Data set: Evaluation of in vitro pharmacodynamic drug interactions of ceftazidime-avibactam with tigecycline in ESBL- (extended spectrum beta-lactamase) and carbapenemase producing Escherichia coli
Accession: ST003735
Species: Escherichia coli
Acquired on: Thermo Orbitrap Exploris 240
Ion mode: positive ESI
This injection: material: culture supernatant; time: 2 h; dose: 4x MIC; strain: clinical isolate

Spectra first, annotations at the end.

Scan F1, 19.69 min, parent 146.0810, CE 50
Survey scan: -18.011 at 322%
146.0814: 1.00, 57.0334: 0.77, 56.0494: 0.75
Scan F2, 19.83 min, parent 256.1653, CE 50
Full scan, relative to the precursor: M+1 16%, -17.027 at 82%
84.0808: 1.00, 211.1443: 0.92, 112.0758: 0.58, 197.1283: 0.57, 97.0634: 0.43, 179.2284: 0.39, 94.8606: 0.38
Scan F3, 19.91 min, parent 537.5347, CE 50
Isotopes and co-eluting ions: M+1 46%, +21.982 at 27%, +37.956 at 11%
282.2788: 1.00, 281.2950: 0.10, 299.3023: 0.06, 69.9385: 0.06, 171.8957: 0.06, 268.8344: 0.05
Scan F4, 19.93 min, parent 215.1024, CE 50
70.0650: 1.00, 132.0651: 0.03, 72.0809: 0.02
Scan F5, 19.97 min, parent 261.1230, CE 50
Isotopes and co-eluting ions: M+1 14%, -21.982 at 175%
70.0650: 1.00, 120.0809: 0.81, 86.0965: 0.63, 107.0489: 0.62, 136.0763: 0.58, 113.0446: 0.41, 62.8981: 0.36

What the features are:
F1 (146.0810): The ion is C6H12NO3+.
Fragment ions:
- m/z 146.0814 precursor
- m/z 57.0334 C3H5O+ (C3H7NO2 lost)
- m/z 56.0494 C3H6N+ (C3H6O3 lost)
F2 (256.1653): Tentative composition C12H22N3O3+.
Fragment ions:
- m/z 211.1443 C11H19N2O2+ (CH3NO lost)
- m/z 197.1283 C10H17N2O2+ (C2H5NO lost)
- m/z 112.0758 C6H10NO+ (C6H12N2O2 lost)
- m/z 84.0808 C5H10N+ (C7H12N2O3 lost)
F3 (537.5347): C34H69N2O2+; most likely C34H68N2O2 as [M+H]+. No structure assigned. Class: Fatty Acyls.
Fragment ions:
- m/z 282.2788 C18H36NO+
- m/z 281.2950 C18H37N2+
Possible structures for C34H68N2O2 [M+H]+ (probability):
- N-[2-(hexadecanoylamino)ethyl]hexadecanamide, CCCCCCCCCCCCCCCC(=O)NCCNC(=O)CCCCCCCCCCCCCCC 0.55
- 2-hexyl-N-[2-(2-hexyldecanoylamino)ethyl]decanamide, CCCCCCCCC(CCCCCC)C(=O)NCCNC(=O)C(CCCCCC)CCCCCCCC 0.04
- other 0.41
F4 (215.1024): The ion is C9H15N2O4+.
Fragment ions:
- m/z 70.0650 C4H8N+ (C5H7NO4 lost)
F5 (261.1230): [M+H]+ of C14H16N2O3: cyclo(tyrosyl-prolyl), O=C1NC(Cc2ccc(O)cc2)C(=O)N2CCCC12, or an isomer much like it. Class: Carboxylic acids and derivatives.
Fragment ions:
- m/z 136.0763 C8H10NO+ (C6H7NO2 lost)
- m/z 120.0809 C8H10N+ (C6H7NO3 lost)
- m/z 107.0489 C7H7O+ (C7H10N2O2 lost)
- m/z 86.0965 C5H12N+ (C9H5NO3 lost)
- m/z 70.0650 C4H8N+ (C10H9NO3 lost)
Possible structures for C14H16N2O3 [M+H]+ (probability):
- cyclo(tyrosyl-prolyl), O=C1NC(Cc2ccc(O)cc2)C(=O)N2CCCC12 0.48
- O=C1NC2CCCN(C2=O)C1Cc1ccc(O)cc1 0.06
- other 0.46
